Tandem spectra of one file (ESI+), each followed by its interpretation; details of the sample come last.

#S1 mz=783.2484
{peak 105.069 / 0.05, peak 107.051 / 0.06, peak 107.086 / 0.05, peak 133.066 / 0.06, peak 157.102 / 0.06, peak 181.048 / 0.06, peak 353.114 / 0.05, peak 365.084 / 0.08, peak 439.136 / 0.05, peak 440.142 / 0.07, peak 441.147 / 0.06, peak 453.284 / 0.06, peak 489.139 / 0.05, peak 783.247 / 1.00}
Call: C37H44NaO17+; most likely C37H44O17 as [M+Na]+. No structure assigned. Another ion of the same compound would help confirm this. RT = 3.7 min.
Fragment ions: 107.086 C8H11+; 157.102 C12H13+; 181.048 C7H10NaO4+; 353.114 C22H18NaO3+; 440.142 C22H25NaO8+•; 441.147 C13H29O16+; 783.247 precursor

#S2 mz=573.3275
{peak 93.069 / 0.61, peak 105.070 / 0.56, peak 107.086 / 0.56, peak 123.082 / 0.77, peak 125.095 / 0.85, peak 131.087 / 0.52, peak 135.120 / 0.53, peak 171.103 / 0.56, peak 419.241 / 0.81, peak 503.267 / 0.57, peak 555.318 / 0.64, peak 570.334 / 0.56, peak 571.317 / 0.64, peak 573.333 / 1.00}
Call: Best formula C28H41FN8O4 as [M+H]+; not identified further. RT = 4.9 min.
Fragment ions: 123.082 C5H12FO2+; 131.087 C7H12FO+; 419.241 C20H31N6O4+; 503.267 C27H32FN8O+; 555.318 C28H40FN8O3+; 573.333 precursor

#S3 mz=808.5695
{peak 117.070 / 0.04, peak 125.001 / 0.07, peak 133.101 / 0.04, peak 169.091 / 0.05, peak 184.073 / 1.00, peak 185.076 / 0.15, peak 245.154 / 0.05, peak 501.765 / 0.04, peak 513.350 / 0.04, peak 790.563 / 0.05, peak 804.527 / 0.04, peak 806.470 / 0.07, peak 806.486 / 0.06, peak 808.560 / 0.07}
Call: C42H83NO11P+; most likely C42H82NO11P as [M+H]+. No structure assigned. Class: Glycerophospholipids. RT = 6.4 min.
Fragment ions: 117.070 C9H9+; 133.101 C10H13+; 184.073 C5H15NO4P+; 245.154 C16H21O2+; 790.563 C42H81NO10P+; 808.560 precursor
Candidates, with the chance of each: CCCCCCCCCCCCCCCC(=O)OCC(COP(=O)([O-])OCC[N+](C)(C)C)OC(=O)CCCCCCCC1OOC(CCCCCCCC)O1 as [M+H]+ 48%; CCCCCCCCCCCCCCCC(=O)OCC(COP(=O)(O)OCC[N+](C)(C)C)OC(=O)CCCCCCCC1OOOC1CCCCCCCC as [M]+ 4%; not listed 48%

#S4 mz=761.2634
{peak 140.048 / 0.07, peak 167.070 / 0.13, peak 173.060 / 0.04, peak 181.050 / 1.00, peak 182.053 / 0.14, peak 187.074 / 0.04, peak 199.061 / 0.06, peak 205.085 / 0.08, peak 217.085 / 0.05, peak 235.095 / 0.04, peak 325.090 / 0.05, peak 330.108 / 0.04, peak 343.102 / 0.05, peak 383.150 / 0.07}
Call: Ion formula C37H45O17+; adduct and structure open. RT = 3.7 min.
Fragment ions: 167.070 C9H11O3+; 181.050 C9H9O4+; 199.061 C9H11O5+; 205.085 C12H13O3+; 217.085 C13H13O3+; 325.090 C15H17O8+; 343.102 C15H19O9+; 383.150 C22H23O6+

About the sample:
Organism listed for the study: Homo sapiens
Instrument: maXis
Preparation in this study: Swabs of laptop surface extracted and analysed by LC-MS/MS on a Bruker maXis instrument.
Study design: Swab samples were collected from a laptop surface and analysed by LC-MS/MS to profile surface chemistry.
Material: laptop surface swab
Setting: laptop surface
Data set: laptop v3
